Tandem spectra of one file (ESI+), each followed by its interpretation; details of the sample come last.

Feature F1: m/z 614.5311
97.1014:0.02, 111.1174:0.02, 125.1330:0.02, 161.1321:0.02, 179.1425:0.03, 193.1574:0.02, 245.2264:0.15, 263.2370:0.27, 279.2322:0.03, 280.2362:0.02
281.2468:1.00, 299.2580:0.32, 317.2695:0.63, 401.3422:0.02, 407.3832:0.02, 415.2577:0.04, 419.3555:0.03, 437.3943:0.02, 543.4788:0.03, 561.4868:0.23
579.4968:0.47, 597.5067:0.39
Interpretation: Likely formula C36H68O6 ([M+NH4]+, ion C36H72NO6+). Retention time: 169 s.
Fragment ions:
245.2264 C18H29+
263.2370 C18H31O+
281.2468 C18H33O2+
299.2580 C18H35O3+
317.2695 C18H37O4+
561.4868 C36H65O4+ (loss of 2 H2O + NH3)
579.4968 C36H67O5+ (loss of H2O + NH3)

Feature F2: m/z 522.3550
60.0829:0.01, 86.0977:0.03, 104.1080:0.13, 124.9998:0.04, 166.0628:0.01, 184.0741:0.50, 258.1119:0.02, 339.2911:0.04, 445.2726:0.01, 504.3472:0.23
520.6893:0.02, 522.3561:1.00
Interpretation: LPC 18:1, C26H52NO7P, [M+H]+; lysophosphatidylcholine by its class-specific fragments. Retention time: 111 s.
Fragment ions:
86.0977 C5H12N+
104.1080 C5H14NO+
124.9998 C2H6O4P+
184.0741 C5H15NO4P+
339.2911 C21H39O3+
504.3472 C26H51NO6P+ (loss of H2O)
522.3561 precursor

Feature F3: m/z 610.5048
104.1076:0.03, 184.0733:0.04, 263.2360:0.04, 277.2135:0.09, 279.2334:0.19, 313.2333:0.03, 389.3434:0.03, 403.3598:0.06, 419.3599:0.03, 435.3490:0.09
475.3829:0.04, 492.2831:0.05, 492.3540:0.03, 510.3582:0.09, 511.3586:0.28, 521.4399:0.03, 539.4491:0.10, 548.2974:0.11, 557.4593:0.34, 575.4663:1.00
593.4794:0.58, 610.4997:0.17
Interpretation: Likely formula C36H64O6 ([M+NH4]+, ion C36H68NO6+). Retention time: 120 s.
Fragment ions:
279.2334 C18H31O2+
403.3598 C27H47O2+
435.3490 C27H47O4+
539.4491 C36H59O3+ (loss of H9NO3)
557.4593 C36H61O4+ (loss of 2 H2O + NH3)
575.4663 C36H63O5+ (loss of H2O + NH3)
593.4794 C36H65O6+ (loss of NH3)
610.4997 precursor

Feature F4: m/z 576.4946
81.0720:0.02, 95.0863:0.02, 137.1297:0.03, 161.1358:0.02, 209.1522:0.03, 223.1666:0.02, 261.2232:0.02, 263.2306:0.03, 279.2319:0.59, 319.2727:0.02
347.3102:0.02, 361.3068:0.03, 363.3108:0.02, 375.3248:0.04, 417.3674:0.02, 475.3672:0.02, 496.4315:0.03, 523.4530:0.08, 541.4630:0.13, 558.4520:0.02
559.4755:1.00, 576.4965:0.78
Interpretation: Likely formula C36H62O4 ([M+NH4]+, ion C36H66NO4+). Retention time: 239 s.
Fragment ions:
279.2319 C18H31O2+
375.3248 C25H43O2+
523.4530 C36H59O2+ (loss of 2 H2O + NH3)
541.4630 C36H61O3+ (loss of H2O + NH3)
559.4755 C36H63O4+ (loss of NH3)
576.4965 precursor

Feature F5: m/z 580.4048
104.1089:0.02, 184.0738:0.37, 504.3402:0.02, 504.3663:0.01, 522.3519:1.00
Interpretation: Unassigned. Retention time: 101 s.

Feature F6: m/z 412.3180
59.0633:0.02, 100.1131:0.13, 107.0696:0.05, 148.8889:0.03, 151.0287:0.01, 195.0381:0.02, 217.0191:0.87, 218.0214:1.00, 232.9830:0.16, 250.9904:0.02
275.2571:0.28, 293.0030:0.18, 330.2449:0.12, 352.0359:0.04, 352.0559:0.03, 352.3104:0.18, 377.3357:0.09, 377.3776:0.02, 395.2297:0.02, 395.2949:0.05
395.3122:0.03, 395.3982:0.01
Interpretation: Unassigned. Retention time: 194 s.

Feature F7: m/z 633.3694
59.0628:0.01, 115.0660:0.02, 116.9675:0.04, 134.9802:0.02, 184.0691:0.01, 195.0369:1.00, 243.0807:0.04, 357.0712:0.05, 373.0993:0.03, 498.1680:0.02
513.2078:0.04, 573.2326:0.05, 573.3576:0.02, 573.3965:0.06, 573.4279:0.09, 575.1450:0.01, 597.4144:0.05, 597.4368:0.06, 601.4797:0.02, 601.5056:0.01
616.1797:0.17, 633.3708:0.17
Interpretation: No annotation. Retention time: 248 s.

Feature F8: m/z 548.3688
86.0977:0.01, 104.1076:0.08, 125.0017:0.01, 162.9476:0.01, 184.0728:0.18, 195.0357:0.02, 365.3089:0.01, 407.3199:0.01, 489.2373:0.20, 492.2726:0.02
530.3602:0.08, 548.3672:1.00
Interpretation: Level 3: LPC 20:2 | C28H54NO7P | [M+H]+. Retention time: 122 s.
Fragment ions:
86.0977 C5H12N+
104.1076 C5H14NO+
184.0728 C5H15NO4P+
530.3602 C28H53NO6P+ (loss of H2O)
548.3672 precursor

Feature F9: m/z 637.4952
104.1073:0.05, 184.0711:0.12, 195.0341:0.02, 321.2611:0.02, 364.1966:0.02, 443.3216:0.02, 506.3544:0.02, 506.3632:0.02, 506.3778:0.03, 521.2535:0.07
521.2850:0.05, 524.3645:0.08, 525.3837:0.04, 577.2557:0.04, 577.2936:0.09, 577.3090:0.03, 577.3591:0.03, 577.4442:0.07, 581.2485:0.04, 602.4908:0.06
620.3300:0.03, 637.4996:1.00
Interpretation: No annotation. Retention time: 145 s.

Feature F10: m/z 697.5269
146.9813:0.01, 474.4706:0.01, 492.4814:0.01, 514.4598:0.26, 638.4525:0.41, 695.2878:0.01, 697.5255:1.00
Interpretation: [M+Na]+ of SM 32:1;O2, C37H75N2O6P. Retention time: 309 s.
Fragment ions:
514.4598 C32H61NNaO2+
638.4525 C34H66NNaO6P+ (loss of C3H9N)
697.5255 precursor

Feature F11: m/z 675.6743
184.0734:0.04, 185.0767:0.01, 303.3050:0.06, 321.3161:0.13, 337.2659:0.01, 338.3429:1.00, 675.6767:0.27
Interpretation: Composition C44H87N2O2+; not identified further. Class: Fatty Acyls. Retention time: 275 s.
Fragment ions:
303.3050 C22H39+
321.3161 C22H41O+
338.3429 C22H44NO+
675.6767 precursor

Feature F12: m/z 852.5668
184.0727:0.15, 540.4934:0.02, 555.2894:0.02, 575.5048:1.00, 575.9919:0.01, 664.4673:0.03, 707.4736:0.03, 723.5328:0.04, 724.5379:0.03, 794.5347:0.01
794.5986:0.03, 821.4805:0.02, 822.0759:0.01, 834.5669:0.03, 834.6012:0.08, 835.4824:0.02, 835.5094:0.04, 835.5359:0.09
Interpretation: Likely formula C43H79O13P ([M+NH4]+, ion C43H83NO13P+). Class: Glycerophospholipids. Retention time: 322 s.
Fragment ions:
184.0727 C9H12O4+•
575.5048 C37H67O4+
835.5359 C43H80O13P+ (loss of NH3)

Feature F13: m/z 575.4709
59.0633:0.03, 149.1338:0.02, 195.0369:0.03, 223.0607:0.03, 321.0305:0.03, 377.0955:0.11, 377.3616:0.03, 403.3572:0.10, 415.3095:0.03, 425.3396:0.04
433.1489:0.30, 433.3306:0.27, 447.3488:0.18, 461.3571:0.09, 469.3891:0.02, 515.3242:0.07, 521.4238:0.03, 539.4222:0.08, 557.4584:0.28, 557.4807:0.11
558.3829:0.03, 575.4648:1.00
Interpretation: No confident match or formula. Retention time: 178 s.

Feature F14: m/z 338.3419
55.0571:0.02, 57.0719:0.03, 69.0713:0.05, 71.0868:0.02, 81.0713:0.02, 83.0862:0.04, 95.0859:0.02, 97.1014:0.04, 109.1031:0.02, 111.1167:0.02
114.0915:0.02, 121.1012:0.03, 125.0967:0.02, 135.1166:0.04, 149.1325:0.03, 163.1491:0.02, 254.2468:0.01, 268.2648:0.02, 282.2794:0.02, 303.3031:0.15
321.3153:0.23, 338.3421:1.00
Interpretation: Composition C22H44NO+; not identified further. Class: Fatty Acyls. Retention time: 274 s.
Fragment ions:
69.0713 C5H9+
71.0868 C5H11+
83.0862 C6H11+
95.0859 C7H11+
97.1014 C7H13+
111.1167 C8H15+
114.0915 C6H12NO+
121.1012 C9H13+
125.0967 C8H13O+
135.1166 C10H15+
149.1325 C11H17+
163.1491 C12H19+
268.2648 C17H34NO+ (loss of C5H10)
282.2794 C18H36NO+ (loss of C4H8)
321.3153 C22H41O+ (loss of NH3)
338.3421 precursor

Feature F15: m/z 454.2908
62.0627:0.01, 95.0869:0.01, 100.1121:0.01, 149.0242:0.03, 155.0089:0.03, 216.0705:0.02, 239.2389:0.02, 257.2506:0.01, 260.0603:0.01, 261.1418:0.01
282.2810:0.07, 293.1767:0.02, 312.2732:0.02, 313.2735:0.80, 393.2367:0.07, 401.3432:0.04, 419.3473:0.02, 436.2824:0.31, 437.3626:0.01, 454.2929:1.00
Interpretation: [M+H]+ of LPE 16:0, C21H44NO7P (rule-based lipid annotation). Retention time: 108 s.
Fragment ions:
149.0242 C8H5O3+
282.2810 C18H36NO+
313.2735 C19H37O3+
436.2824 C21H43NO6P+ (loss of H2O)
454.2929 precursor

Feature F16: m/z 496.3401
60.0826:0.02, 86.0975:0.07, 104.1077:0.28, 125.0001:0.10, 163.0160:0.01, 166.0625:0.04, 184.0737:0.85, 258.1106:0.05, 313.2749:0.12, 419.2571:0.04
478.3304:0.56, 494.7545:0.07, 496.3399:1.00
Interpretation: [M+H]+ of LPC 16:0, C24H50NO7P (rule-based lipid annotation). Retention time: 99 s.
Fragment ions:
86.0975 C5H12N+
104.1077 C5H14NO+
125.0001 C2H6O4P+
166.0625 C5H13NO3P+
184.0737 C5H15NO4P+
258.1106 C8H21NO6P+
313.2749 C19H37O3+
419.2571 C21H40O6P+ (loss of C3H11NO)
478.3304 C24H49NO6P+ (loss of H2O)
496.3399 precursor

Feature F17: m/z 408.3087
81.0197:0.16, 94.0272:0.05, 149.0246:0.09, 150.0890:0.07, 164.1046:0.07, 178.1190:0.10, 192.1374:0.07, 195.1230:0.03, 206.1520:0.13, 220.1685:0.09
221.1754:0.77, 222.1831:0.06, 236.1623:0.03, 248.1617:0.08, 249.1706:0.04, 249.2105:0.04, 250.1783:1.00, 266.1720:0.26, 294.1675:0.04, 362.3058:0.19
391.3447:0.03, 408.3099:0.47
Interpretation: No annotation. Retention time: 200 s.

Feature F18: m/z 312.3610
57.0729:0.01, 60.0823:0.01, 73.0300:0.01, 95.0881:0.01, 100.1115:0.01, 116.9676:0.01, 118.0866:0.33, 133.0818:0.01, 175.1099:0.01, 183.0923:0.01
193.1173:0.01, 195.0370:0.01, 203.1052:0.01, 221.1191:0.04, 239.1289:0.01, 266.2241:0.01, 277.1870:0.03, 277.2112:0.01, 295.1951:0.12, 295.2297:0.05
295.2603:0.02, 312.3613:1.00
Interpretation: No confident match or formula. Retention time: 206 s.

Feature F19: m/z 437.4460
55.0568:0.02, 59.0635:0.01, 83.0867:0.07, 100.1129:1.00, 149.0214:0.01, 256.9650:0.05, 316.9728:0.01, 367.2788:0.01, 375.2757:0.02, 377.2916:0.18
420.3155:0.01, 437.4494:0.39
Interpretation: Likely formula C28H56N2O ([M+H]+, ion C28H57N2O+). Retention time: 275 s.
Fragment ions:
83.0867 C6H11+
100.1129 C6H14N+
437.4494 precursor

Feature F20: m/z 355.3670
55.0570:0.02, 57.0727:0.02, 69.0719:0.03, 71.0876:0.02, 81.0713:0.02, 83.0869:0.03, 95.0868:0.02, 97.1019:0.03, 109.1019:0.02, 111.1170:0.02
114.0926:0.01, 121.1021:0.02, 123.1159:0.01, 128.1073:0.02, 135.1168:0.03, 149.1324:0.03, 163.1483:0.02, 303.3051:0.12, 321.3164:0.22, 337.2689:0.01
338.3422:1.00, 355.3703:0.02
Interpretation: Tentative composition C22H47N2O+. Retention time: 277 s.
Fragment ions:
338.3422 C22H44NO+ (loss of NH3)
355.3703 precursor

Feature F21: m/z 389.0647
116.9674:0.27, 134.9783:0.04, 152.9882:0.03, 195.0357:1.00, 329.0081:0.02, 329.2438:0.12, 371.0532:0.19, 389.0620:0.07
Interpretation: Unassigned. Retention time: 195 s.

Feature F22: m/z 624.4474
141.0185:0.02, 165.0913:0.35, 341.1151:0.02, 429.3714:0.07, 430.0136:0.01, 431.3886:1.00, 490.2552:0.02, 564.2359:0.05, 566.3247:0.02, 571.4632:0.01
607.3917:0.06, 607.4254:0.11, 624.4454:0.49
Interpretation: Likely formula C35H58O8 ([M+NH4]+, ion C35H62NO8+). Class: Prenol lipids. Retention time: 197 s.
Fragment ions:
165.0913 C10H13O2+
431.3886 C29H51O2+
607.4254 C35H59O8+ (loss of NH3)
624.4454 precursor
Candidates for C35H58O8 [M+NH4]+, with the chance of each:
Cc1c(C)c2c(c(C)c1OC1OC(C(=O)O)C(O)C(O)C1O)CCC(C)(CCCC(C)CCCC(C)CCCC(C)C)O2 (in silico) 0.23
other 0.77

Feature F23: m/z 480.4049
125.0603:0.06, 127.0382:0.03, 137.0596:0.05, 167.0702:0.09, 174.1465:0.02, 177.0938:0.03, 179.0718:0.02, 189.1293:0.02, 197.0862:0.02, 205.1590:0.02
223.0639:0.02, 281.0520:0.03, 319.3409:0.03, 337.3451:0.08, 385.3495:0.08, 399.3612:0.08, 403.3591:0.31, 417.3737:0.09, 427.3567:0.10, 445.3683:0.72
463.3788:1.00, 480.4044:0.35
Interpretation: Composition C29H54NO4+; not identified further. Retention time: 301 s.
Fragment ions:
125.0603 C7H9O2+
137.0596 C8H9O2+
167.0702 C9H11O3+
385.3495 C27H45O+ (loss of C2H9NO3)
399.3612 C28H47O+ (loss of CH7NO3)
403.3591 C27H47O2+ (loss of C2H7NO2)
417.3737 C28H49O2+ (loss of CH5NO2)
427.3567 C29H47O2+ (loss of 2 H2O + NH3)
445.3683 C29H49O3+ (loss of H2O + NH3)
463.3788 C29H51O4+ (loss of NH3)
480.4044 precursor

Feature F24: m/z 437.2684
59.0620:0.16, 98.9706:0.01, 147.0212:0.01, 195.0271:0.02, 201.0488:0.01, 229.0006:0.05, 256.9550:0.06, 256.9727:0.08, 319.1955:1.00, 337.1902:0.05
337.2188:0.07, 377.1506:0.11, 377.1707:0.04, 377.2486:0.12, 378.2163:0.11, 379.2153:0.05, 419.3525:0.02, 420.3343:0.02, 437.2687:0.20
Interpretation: Unassigned. Retention time: 116 s.

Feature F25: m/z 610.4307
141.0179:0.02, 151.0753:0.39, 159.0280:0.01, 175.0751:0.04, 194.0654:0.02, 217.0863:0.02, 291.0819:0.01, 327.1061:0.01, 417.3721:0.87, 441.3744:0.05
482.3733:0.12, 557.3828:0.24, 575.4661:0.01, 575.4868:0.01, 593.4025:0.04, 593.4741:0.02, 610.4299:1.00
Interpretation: Likely formula C34H56O8 ([M+NH4]+, ion C34H60NO8+). Class: Prenol lipids. Retention time: 183 s.
Fragment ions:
151.0753 C9H11O2+
175.0751 C11H11O2+
417.3721 C28H49O2+
441.3744 C30H49O2+
482.3733 C24H52NO8+
557.3828 C34H53O6+ (loss of 2 H2O + NH3)
610.4299 precursor
Candidates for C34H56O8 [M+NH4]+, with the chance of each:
Cc1c(OC2OC(C(=O)O)C(O)C(O)C2O)cc2c(c1C)OC(C)(CCCC(C)CCCC(C)CCCC(C)C)CC2 (in silico) 0.19
other 0.81

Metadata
Organism or sample type: Homo sapiens
Study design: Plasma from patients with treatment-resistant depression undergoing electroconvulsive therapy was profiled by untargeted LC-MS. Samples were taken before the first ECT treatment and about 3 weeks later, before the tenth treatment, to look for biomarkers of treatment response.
Treatment: electroconvulsive therapy
Method: QTOF positive mode
Material: blood plasma
Time: about 3 weeks, before tenth ECT
Clinical group: treatment-resistant depression
Data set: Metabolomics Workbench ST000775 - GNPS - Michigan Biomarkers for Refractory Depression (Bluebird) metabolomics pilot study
